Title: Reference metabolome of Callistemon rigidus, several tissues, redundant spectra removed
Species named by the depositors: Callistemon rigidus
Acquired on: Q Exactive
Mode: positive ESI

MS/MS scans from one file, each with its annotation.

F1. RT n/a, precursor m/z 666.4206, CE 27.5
441.337:100% [C29H45O3+] | 119.086:34% [C9H11+] | 147.117:31% [C11H15+] | 423.326:31% [C29H43O2+] | 107.086:29% [C8H11+] | 451.321:28% | 105.070:27% [C8H9+] | 159.117:24% [C12H15+] | 145.101:24% [C11H13+] | 133.101:23% [C10H13+] |
93.071:21% [C7H9+] | 173.133:21% [C13H17+] | 95.086:20% [C7H11+] | 187.148:20% [C14H19+] | 69.053:19% | 405.316:19% | 199.148:18% [C15H19+] | 131.086:18% [C10H11+] | 469.331:17% [C30H45O4+] | 81.071:17% [C6H9+] |
171.117:17% [C13H15+] | 442.340:16%
-> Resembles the [M+NH4]+ spectrum of Ilexhainanoside D (CC1(C)CCC2(C(=O)OC3OC(CO)C(O)C(O)C3O)CCC3(C)C(=CCC4C5(C)CCC(O)C(C)(C(=O)O)C5CCC43C)C2C1O, m/z 682.4161); the precursor differs by -O. 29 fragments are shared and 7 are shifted. That gives C36H56O10 ([M+NH4]+). Likely change: one oxygen fewer (a deoxy form). Treat the relationship as a lead only.

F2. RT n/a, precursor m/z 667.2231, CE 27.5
325.107:100% [C19H17O5+] | 295.096:31% [C18H15O4+] | 135.044:11% [C8H7O2+] | 310.083:10% | 282.088:8% | 326.110:7% | 281.081:6% [C17H13O4+] | 181.050:5% [C9H9O4+] | 133.065:5% [C9H9O+] | 67.055:5% [C5H7+] |
163.039:5% [C9H7O3+] | 95.050:4% | 296.099:3% | 309.075:2% | 280.074:2% | 252.078:1% | 119.086:1% | 145.101:1% | 177.055:1% | 79.055:1% |
85.029:1% | 187.148:1%
-> Best ion formula, uncertain: C31H39O16+.

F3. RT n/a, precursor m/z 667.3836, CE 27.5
105.070:100% [C8H9+] | 133.101:77% [C10H13+] | 527.264:54% [C30H39O8+] | 91.055:51% [C7H7+] | 291.123:32% [C16H19O5+] | 431.243:28% [C25H35O6+] | 211.096:24% [C11H15O4+] | 273.112:18% [C16H17O4+] | 193.086:17% [C11H13O3+] | 93.070:14% [C7H9+] |
237.148:14% [C14H21O3+] | 81.071:14% [C6H9+] | 579.330:13% | 343.190:13% [C21H27O4+] | 245.118:13% [C15H17O3+] | 79.055:12% [C6H7+] | 139.112:12% [C9H15O+] | 153.055:11% [C8H9O3+] | 649.374:11% [C39H53O8+ (loss of H2O)] | 273.148:11% [C17H21O3+] |
509.252:10% [C30H37O7+] | 345.169:10% [C20H25O5+]
-> Best ion formula, uncertain: C39H55O9+.
